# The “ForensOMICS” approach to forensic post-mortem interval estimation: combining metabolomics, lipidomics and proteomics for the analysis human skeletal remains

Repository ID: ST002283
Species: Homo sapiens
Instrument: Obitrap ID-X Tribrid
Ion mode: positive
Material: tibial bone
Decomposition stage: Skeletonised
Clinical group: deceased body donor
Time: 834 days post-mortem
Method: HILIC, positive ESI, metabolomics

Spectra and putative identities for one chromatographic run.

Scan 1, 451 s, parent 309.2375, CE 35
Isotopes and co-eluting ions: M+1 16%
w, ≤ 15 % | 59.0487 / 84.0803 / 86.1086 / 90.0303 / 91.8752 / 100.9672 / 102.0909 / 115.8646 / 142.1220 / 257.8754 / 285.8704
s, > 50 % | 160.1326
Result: C14H33N2O5+; most likely C14H32N2O5 as [M+H]+. No structure assigned.
Possible structures for C14H32N2O5 [M+H]+ (probability): CC(O)CN(CC[N+]([O-])(CC(C)O)CC(C)O)CC(C)O (in silico) 0.12; CC(O)CN(CCN(CC(C)O)CC(O)CO)CC(C)O (in silico) 0.06; something else 0.82
Peak formulas, by exact mass: 59.0487 C3H7O+; 84.0803 C5H10N+; 102.0909 C5H12NO+; 142.1220 C8H16NO+; 160.1326 C8H18NO2+

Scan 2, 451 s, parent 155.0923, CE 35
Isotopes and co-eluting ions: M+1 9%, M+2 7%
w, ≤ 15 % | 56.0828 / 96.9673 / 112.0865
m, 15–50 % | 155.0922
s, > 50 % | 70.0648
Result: Ion formula C6H11N4O+; adduct and structure open.
Peak formulas, by exact mass: 70.0648 C4H8N+ loss of C2H3N3O; 112.0865 C5H10N3+ loss of HNCO; 155.0922 C6H11N4O+ precursor

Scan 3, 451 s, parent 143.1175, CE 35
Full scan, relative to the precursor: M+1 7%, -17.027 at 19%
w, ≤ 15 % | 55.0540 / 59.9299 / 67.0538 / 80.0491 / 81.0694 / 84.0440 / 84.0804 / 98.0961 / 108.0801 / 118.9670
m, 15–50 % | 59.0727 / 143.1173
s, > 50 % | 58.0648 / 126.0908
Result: Ion formula C7H15N2O+; adduct and structure open.
Peak formulas, by exact mass: 55.0540 C4H7+ loss of C3H8N2O; 58.0648 C3H8N+ loss of C4H7NO; 67.0538 C5H7+ loss of C2H8N2O; 80.0491 C5H6N+ loss of C2H9NO; 81.0694 C6H9+ loss of CH6N2O; 84.0440 C4H6NO+ loss of C3H9N; 84.0804 C5H10N+ loss of C2H5NO; 98.0961 C6H12N+ loss of CH3NO; 108.0801 C7H10N+ loss of H2O + NH3; 126.0908 C7H12NO+ loss of NH3; 143.1173 C7H15N2O+ precursor

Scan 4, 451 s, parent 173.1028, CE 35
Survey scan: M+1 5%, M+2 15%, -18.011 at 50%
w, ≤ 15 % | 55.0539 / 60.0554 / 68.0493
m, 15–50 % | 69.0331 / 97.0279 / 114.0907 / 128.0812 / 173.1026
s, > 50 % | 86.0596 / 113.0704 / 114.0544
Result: C6H13N4O2+; most likely C6H12N4O2 as [M+H]+. No structure assigned. Class: Carboxylic acids and derivatives.
Possible structures for C6H12N4O2 [M+H]+ (probability): N=C(N)NCCCC(=O)C(N)=O (in silico) 0.14; something else 0.86
Peak formulas, by exact mass: 55.0539 C4H7+; 68.0493 C4H6N+; 69.0331 C4H5O+; 86.0596 C4H8NO+ loss of C2H5N3O; 113.0704 C5H9N2O+ loss of CH4N2O; 114.0544 C5H8NO2+ loss of CH5N3; 128.0812 C5H10N3O+ loss of CH3NO; 173.1026 C6H13N4O2+ precursor

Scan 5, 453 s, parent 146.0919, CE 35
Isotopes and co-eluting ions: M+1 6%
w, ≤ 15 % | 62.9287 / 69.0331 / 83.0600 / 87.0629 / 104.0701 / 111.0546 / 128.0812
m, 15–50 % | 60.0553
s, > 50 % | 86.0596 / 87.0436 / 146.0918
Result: C5H12N3O2+; most likely C5H11N3O2 as [M+H]+. No structure assigned.
Possible structures for C5H11N3O2 [M+H]+ (probability): 4-guanidinobutanoic acid, NC(N)=NCCCC(=O)O 0.40; 4-(hydrazinylmethylideneamino)butanoic acid, NN=CNCCCC(=O)O 0.09; something else 0.51
Peak formulas, by exact mass: 69.0331 C4H5O+ loss of CH7N3O; 83.0600 C4H7N2+ loss of CH5NO2; 86.0596 C4H8NO+ loss of CH4N2O; 87.0436 C4H7O2+ loss of CH5N3; 104.0701 C4H10NO2+ loss of CH2N2; 111.0546 C5H7N2O+ loss of H2O + NH3; 128.0812 C5H10N3O+ loss of H2O; 146.0918 C5H12N3O2+ precursor

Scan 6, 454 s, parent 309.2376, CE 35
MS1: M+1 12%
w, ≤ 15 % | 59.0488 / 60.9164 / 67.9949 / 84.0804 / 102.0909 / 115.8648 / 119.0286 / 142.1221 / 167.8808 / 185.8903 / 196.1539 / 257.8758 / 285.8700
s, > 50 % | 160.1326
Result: C14H33N2O5+; most likely C14H32N2O5 as [M+H]+. No structure assigned. Class: Organonitrogen compounds.
Possible structures for C14H32N2O5 [M+H]+ (probability): CC(O)CN(CC[N+]([O-])(CC(C)O)CC(C)O)CC(C)O (in silico) 0.12; CC(O)CN(CCN(CC(C)O)CC(O)CO)CC(C)O (in silico) 0.06; something else 0.82
Peak formulas, by exact mass: 59.0488 C3H7O+; 84.0804 C5H10N+; 102.0909 C5H12NO+; 142.1221 C8H16NO+; 160.1326 C8H18NO2+

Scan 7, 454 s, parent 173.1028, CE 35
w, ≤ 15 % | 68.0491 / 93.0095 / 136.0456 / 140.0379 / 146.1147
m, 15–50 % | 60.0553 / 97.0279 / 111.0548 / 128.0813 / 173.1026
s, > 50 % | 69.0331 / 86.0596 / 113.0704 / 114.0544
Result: C6H13N4O2+; most likely C6H12N4O2 as [M+H]+. No structure assigned. Class: Carboxylic acids and derivatives.
Possible structures for C6H12N4O2 [M+H]+ (probability): N=C(N)NCCCC(=O)C(N)=O (in silico) 0.14; something else 0.86
Peak formulas, by exact mass: 68.0491 C4H6N+; 69.0331 C4H5O+; 86.0596 C4H8NO+ loss of C2H5N3O; 111.0548 C5H7N2O+ loss of CH6N2O; 113.0704 C5H9N2O+ loss of CH4N2O; 114.0544 C5H8NO2+ loss of CH5N3; 128.0813 C5H10N3O+ loss of CH3NO; 173.1026 C6H13N4O2+ precursor

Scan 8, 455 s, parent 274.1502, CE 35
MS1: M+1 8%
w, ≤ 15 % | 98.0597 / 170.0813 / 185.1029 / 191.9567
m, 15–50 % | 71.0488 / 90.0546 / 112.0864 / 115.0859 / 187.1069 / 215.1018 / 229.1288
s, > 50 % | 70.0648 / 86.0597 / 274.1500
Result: C10H20N5O4+; most likely C10H19N5O4 as [M+H]+. No structure assigned. Class: Carboxylic acids and derivatives.
Peak formulas, by exact mass: 70.0648 C4H8N+; 71.0488 C4H7O+; 86.0597 C4H8NO+; 90.0546 C3H8NO2+; 98.0597 C5H8NO+; 112.0864 C5H10N3+; 115.0859 C5H11N2O+; 170.0813 C8H12NO3+; 185.1029 C7H13N4O2+ loss of C3H7NO2; 187.1069 C8H15N2O3+ loss of C2H5N3O; 215.1018 C9H15N2O4+ loss of CH5N3; 229.1288 C9H17N4O3+ loss of CH3NO; 274.1500 C10H20N5O4+ precursor

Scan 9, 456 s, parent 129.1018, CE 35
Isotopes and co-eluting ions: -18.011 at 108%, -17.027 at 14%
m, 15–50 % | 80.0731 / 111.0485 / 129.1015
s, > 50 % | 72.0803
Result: Ion formula C6H13N2O+; adduct and structure open. Possibly formed in the source.
Peak formulas, by exact mass: 72.0803 C4H10N+ loss of C2H3NO; 129.1015 C6H13N2O+ precursor

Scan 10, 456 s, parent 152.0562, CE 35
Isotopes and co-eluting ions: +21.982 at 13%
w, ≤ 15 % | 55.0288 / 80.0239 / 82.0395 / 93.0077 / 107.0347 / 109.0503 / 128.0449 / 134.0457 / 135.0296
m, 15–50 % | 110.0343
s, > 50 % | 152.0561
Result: Ion formula C5H6N5O+; adduct and structure open.
Peak formulas, by exact mass: 55.0288 C2H3N2+ loss of C3H3N3O; 80.0239 C3H2N3+ loss of C2H4N2O; 82.0395 C3H4N3+ loss of C2H2N2O; 93.0077 C4HN2O+ loss of CH5N3; 107.0347 C4H3N4+ loss of CH3NO; 109.0503 C4H5N4+ loss of HNCO; 110.0343 C4H4N3O+ loss of CH2N2; 134.0457 C5H4N5+ loss of H2O; 135.0296 C5H3N4O+ loss of NH3; 152.0561 C5H6N5O+ precursor

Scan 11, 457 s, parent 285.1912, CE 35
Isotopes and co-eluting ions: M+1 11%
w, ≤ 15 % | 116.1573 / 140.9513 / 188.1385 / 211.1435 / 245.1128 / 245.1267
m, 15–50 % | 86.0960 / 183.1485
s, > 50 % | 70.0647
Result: Level 2: Melanostatin | C13H24N4O3 | [M+H]+ | CC(C)CC(NC(=O)C1CCCN1)C(=O)NCC(N)=O No standard was run, so an isomer is possible. (Organic acids and derivatives / Carboxylic acids and derivatives).
Peak formulas, by exact mass: 70.0647 C4H8N+; 86.0960 C5H12N+; 183.1485 C10H19N2O+; 188.1385 C8H18N3O2+ loss of C5H7NO; 211.1435 C11H19N2O2+ loss of C2H6N2O

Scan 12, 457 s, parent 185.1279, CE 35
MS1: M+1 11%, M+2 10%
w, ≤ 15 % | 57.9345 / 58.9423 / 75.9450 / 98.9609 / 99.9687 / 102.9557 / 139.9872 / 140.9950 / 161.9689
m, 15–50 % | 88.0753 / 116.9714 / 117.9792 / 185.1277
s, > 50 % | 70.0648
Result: C9H17N2O2+; most likely C9H16N2O2 as [M+H]+. No structure assigned. Class: Carboxylic acids and derivatives.
Possible structures for C9H16N2O2 [M+H]+ (probability): morpholin-4-yl(pyrrolidin-2-yl)methanone, O=C(C1CCCN1)N1CCOCC1 0.28; something else 0.72
Peak formulas, by exact mass: 70.0648 C4H8N+; 88.0753 C4H10NO+ loss of C5H7NO; 185.1277 C9H17N2O2+ precursor

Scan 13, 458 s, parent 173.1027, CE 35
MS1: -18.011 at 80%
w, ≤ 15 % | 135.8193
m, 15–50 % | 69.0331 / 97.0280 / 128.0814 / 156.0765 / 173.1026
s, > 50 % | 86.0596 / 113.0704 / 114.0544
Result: C6H13N4O2+; most likely C6H12N4O2 as [M+H]+. No structure assigned. Class: Carboxylic acids and derivatives.
Possible structures for C6H12N4O2 [M+H]+ (probability): N=C(N)NCCCC(=O)C(N)=O (in silico) 0.14; something else 0.86
Peak formulas, by exact mass: 69.0331 C4H5O+; 86.0596 C4H8NO+ loss of C2H5N3O; 113.0704 C5H9N2O+ loss of CH4N2O; 114.0544 C5H8NO2+ loss of CH5N3; 128.0814 C5H10N3O+ loss of CH3NO; 156.0765 C6H10N3O2+ loss of NH3; 173.1026 C6H13N4O2+ precursor

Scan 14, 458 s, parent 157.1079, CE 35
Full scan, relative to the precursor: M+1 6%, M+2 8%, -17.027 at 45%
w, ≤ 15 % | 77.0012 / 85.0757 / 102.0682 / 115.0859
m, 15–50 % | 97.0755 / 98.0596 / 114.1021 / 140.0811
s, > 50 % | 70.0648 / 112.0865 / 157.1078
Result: Ion formula C6H13N4O+; adduct and structure open.
Possible structures (probability): Arginine, NC(N)=NCCCC(N)C(=O)O as [M+H-H2O]+ 0.30; 1-carbamimidoylpyrrolidine-2-carboxamide, N=C(N)N1CCCC1C(N)=O as [M+H]+ 0.07; 3-amino-2-oxopiperidine-1-carboximidamide, N=C(N)N1CCCC(N)C1=O as [M+H]+ 0.06; 2-amino-4-(3-aminopropyl)-1,4-dihydroimidazol-5-one, NCCCC1N=C(N)NC1=O as [M+H]+ 0.05; something else 0.52
Peak formulas, by exact mass: 70.0648 C4H8N+ loss of C2H5N3O; 85.0757 C4H9N2+ loss of C2H4N2O; 97.0755 C5H9N2+ loss of CH4N2O; 98.0596 C5H8NO+ loss of CH5N3; 112.0865 C5H10N3+ loss of CH3NO; 114.1021 C5H12N3+ loss of HNCO; 115.0859 C5H11N2O+ loss of CH2N2; 140.0811 C6H10N3O+ loss of NH3; 157.1078 C6H13N4O+ precursor

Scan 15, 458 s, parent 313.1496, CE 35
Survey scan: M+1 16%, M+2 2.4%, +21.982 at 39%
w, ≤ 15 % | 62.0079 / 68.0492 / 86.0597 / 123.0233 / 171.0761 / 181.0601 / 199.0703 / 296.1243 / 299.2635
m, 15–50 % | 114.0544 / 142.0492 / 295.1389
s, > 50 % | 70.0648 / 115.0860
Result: Ion formula C13H21N4O5+; adduct and structure open. Class: Carboxylic acids and derivatives.
Peak formulas, by exact mass: 68.0492 C4H6N+; 70.0648 C4H8N+; 86.0597 C4H8NO+; 114.0544 C5H8NO2+; 115.0860 C5H11N2O+; 142.0492 C6H8NO3+; 171.0761 C7H11N2O3+; 181.0601 C8H9N2O3+; 199.0703 C8H11N2O4+; 295.1389 C13H19N4O4+ loss of H2O

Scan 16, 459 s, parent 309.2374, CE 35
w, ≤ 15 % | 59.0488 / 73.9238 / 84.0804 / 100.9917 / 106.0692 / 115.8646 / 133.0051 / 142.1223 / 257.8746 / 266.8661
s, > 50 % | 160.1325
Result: C14H33N2O5+; most likely C14H32N2O5 as [M+H]+. No structure assigned. Class: Organonitrogen compounds.
Possible structures for C14H32N2O5 [M+H]+ (probability): CC(O)CN(CC[N+]([O-])(CC(C)O)CC(C)O)CC(C)O (in silico) 0.12; CC(O)CN(CCN(CC(C)O)CC(O)CO)CC(C)O (in silico) 0.06; something else 0.82
Peak formulas, by exact mass: 59.0488 C3H7O+; 84.0804 C5H10N+; 142.1223 C8H16NO+; 160.1325 C8H18NO2+

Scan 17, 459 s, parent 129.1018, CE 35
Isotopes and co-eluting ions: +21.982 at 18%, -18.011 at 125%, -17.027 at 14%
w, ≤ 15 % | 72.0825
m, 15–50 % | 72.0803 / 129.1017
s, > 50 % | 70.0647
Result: Ion formula C6H13N2O+; adduct and structure open. Possibly formed in the source.
Peak formulas, by exact mass: 70.0647 C4H8N+ loss of C2H5NO; 72.0803 C4H10N+ loss of C2H3NO; 129.1017 C6H13N2O+ precursor

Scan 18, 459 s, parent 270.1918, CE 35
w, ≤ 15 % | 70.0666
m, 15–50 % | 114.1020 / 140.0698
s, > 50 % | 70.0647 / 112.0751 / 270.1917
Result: C12H24N5O2+; most likely C12H23N5O2 as [M+H]+. No structure assigned. Class: Carboxylic acids and derivatives.
Possible structures for C12H23N5O2 [M+H]+ (probability): CC(=O)N1CCCC1C(=O)NCCCCNC(=N)N (in silico) 0.14; something else 0.86
Peak formulas, by exact mass: 70.0647 C4H8N+; 112.0751 C6H10NO+; 114.1020 C5H12N3+; 140.0698 C7H10NO2+; 270.1917 C12H24N5O2+ precursor

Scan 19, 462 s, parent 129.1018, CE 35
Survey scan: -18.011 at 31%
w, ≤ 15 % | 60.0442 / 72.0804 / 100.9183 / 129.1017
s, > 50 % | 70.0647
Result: Ion formula C6H13N2O+; adduct and structure open. Possibly formed in the source.
Peak formulas, by exact mass: 70.0647 C4H8N+ loss of C2H5NO; 129.1017 C6H13N2O+ precursor

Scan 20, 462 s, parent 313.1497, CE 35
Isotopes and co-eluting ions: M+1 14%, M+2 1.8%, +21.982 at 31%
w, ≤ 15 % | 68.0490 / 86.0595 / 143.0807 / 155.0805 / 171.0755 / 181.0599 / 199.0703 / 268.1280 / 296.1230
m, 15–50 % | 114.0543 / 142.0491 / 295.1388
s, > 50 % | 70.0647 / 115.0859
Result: Ion formula C13H21N4O5+; adduct and structure open. Class: Carboxylic acids and derivatives.
Peak formulas, by exact mass: 68.0490 C4H6N+; 70.0647 C4H8N+; 86.0595 C4H8NO+; 114.0543 C5H8NO2+; 115.0859 C5H11N2O+; 142.0491 C6H8NO3+; 171.0755 C7H11N2O3+; 181.0599 C8H9N2O3+; 199.0703 C8H11N2O4+; 295.1388 C13H19N4O4+ loss of H2O

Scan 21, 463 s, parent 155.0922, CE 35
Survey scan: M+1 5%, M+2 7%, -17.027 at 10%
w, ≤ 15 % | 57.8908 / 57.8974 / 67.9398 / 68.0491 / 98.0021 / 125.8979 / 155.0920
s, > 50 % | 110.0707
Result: Ion formula C6H11N4O+; adduct and structure open.
Peak formulas, by exact mass: 68.0491 C4H6N+ loss of C2H5N3O; 110.0707 C5H8N3+ loss of CH3NO; 155.0920 C6H11N4O+ precursor

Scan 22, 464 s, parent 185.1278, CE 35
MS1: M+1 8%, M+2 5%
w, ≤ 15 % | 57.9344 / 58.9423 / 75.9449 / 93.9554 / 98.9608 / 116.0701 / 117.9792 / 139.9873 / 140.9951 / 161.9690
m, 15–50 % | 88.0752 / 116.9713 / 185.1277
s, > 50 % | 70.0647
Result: C9H17N2O2+; most likely C9H16N2O2 as [M+H]+. No structure assigned. Class: Carboxylic acids and derivatives.
Possible structures for C9H16N2O2 [M+H]+ (probability): morpholin-4-yl(pyrrolidin-2-yl)methanone, O=C(C1CCCN1)N1CCOCC1 0.28; something else 0.72
Peak formulas, by exact mass: 70.0647 C4H8N+; 88.0752 C4H10NO+ loss of C5H7NO; 185.1277 C9H17N2O2+ precursor

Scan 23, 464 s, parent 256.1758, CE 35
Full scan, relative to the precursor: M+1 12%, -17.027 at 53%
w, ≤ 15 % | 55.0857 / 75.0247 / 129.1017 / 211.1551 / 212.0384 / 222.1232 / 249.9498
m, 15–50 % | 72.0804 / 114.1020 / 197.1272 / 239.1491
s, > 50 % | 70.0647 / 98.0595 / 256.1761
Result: C11H22N5O2+; most likely C11H21N5O2 as [M+H]+. No structure assigned.
Possible structures for C11H21N5O2 [M+H]+ (probability): NC(N)=NCCCCNC(=O)C1CCCN1C=O 0.34; something else 0.66
Peak formulas, by exact mass: 70.0647 C4H8N+; 72.0804 C4H10N+; 98.0595 C5H8NO+; 114.1020 C5H12N3+; 129.1017 C6H13N2O+; 197.1272 C10H17N2O2+ loss of CH5N3; 211.1551 C10H19N4O+ loss of CH3NO; 239.1491 C11H19N4O2+ loss of NH3; 256.1761 C11H22N5O2+ precursor

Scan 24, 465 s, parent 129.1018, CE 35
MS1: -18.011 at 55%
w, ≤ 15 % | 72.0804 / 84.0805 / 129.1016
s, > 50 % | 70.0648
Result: C6H13N2O+; most likely C6H12N2O as [M+H]+. No structure assigned.
Peak formulas, by exact mass: 70.0648 C4H8N+ loss of C2H5NO; 72.0804 C4H10N+ loss of C2H3NO; 84.0805 C5H10N+ loss of CH3NO; 129.1016 C6H13N2O+ precursor

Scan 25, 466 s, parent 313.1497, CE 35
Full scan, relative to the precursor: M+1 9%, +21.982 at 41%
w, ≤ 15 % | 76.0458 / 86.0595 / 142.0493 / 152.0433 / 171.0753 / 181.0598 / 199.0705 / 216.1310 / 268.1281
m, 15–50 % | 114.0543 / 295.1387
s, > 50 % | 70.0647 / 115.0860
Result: Ion formula C13H21N4O5+; adduct and structure open. Class: Carboxylic acids and derivatives.
Peak formulas, by exact mass: 70.0647 C4H8N+; 86.0595 C4H8NO+; 114.0543 C5H8NO2+; 115.0860 C5H11N2O+; 142.0493 C6H8NO3+; 171.0753 C7H11N2O3+; 181.0598 C8H9N2O3+; 199.0705 C8H11N2O4+; 268.1281 C12H18N3O4+ loss of CH3NO; 295.1387 C13H19N4O4+ loss of H2O

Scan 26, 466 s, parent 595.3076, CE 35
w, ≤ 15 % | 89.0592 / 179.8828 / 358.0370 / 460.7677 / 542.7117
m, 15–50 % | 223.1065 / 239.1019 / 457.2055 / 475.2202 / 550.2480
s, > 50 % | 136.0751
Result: C27H43N6O9+; most likely C27H39N5O9 as [M+NH4]+. No structure assigned. Class: Polypeptides.
Peak formulas, by exact mass: 89.0592 C4H9O2+; 136.0751 C8H10NO+; 223.1065 C11H15N2O3+; 475.2202 C26H29N5O4+•; 550.2480 C25H36N5O9+ loss of C2H7N

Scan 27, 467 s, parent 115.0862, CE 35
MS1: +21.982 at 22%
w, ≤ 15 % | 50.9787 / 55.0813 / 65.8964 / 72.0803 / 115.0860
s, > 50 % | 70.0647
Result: Ion formula C5H11N2O+; adduct and structure open. Class: Carboxylic acids and derivatives. Possibly formed in the source.
Peak formulas, by exact mass: 70.0647 C4H8N+ loss of CH3NO; 72.0803 C4H10N+ loss of HNCO; 115.0860 C5H11N2O+ precursor

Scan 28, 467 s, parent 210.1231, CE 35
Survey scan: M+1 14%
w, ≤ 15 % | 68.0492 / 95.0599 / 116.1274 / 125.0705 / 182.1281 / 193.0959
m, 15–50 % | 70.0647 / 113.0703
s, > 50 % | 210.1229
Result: C10H16N3O2+; most likely C10H15N3O2 as [M+H]+. No structure assigned.
Peak formulas, by exact mass: 68.0492 C4H6N+; 70.0647 C4H8N+; 95.0599 C5H7N2+; 113.0703 C5H9N2O+ loss of C5H7NO; 182.1281 C9H16N3O+ loss of CO; 193.0959 C10H13N2O2+ loss of NH3; 210.1229 C10H16N3O2+ precursor

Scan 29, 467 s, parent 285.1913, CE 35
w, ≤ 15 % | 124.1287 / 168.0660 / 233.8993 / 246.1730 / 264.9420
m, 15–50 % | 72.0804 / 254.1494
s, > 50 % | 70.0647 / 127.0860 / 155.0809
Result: C13H25N4O3+; most likely C13H24N4O3 as [M+H]+. No structure assigned.
Possible structures for C13H24N4O3 [M+H]+ (probability): CC(C)CC(NC(=O)C1CCCN1C(=O)CN)C(N)=O (in silico) 0.06; CCC(C)C(NC(=O)C1CCCN1C(=O)CN)C(N)=O (in silico) 0.04; something else 0.90
Peak formulas, by exact mass: 70.0647 C4H8N+; 72.0804 C4H10N+; 127.0860 C6H11N2O+; 155.0809 C7H11N2O2+; 254.1494 C12H20N3O3+ loss of CH5N

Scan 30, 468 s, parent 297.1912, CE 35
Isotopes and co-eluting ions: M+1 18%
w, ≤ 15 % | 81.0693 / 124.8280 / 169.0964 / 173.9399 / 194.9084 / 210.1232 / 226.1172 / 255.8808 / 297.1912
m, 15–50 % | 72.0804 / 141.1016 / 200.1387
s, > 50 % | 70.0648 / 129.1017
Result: C14H25N4O3+; most likely C14H24N4O3 as [M+H]+. No structure assigned.
Peak formulas, by exact mass: 70.0648 C4H8N+; 72.0804 C4H10N+; 129.1017 C6H13N2O+; 141.1016 C7H13N2O+; 169.0964 C8H13N2O2+; 200.1387 C9H18N3O2+ loss of C5H7NO; 210.1232 C10H16N3O2+ loss of C4H9NO; 297.1912 C14H25N4O3+ precursor

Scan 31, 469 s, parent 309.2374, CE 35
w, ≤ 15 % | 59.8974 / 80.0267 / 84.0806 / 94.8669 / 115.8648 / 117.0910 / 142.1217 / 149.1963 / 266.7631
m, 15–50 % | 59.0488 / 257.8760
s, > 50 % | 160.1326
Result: C14H33N2O5+; most likely C14H32N2O5 as [M+H]+. No structure assigned. Class: Organonitrogen compounds.
Possible structures for C14H32N2O5 [M+H]+ (probability): CC(O)CN(CC[N+]([O-])(CC(C)O)CC(C)O)CC(C)O (in silico) 0.12; CC(O)CN(CCN(CC(C)O)CC(O)CO)CC(C)O (in silico) 0.06; something else 0.82
Peak formulas, by exact mass: 59.0488 C3H7O+; 84.0806 C5H10N+; 117.0910 C6H13O2+; 142.1217 C8H16NO+; 160.1326 C8H18NO2+

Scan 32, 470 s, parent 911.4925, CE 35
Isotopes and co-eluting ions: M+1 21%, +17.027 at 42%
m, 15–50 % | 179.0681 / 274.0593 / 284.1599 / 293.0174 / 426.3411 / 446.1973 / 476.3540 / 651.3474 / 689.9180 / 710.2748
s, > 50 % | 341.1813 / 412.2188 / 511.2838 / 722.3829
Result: Not annotated.

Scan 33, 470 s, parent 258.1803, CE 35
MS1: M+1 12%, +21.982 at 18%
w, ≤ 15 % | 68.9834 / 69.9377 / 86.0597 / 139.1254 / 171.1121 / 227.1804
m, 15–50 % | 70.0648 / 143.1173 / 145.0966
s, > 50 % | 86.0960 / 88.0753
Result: C12H24N3O3+; most likely C12H23N3O3 as [M+H]+. No structure assigned. Class: Carboxylic acids and derivatives.
Possible structures for C12H23N3O3 [M+H]+ (probability): CC(C)CC(N)C(=O)NCC(=O)N1CCOCC1 (in silico) 0.14; 2-amino-3-methyl-N-(2-morpholin-4-yl-2-oxoethyl)pentanamide, CCC(C)C(N)C(=O)NCC(=O)N1CCOCC1 0.04; something else 0.82
Peak formulas, by exact mass: 70.0648 C4H8N+; 86.0597 C4H8NO+; 86.0960 C5H12N+; 88.0753 C4H10NO+; 143.1173 C7H15N2O+; 145.0966 C6H13N2O2+; 171.1121 C8H15N2O2+ loss of C4H9NO
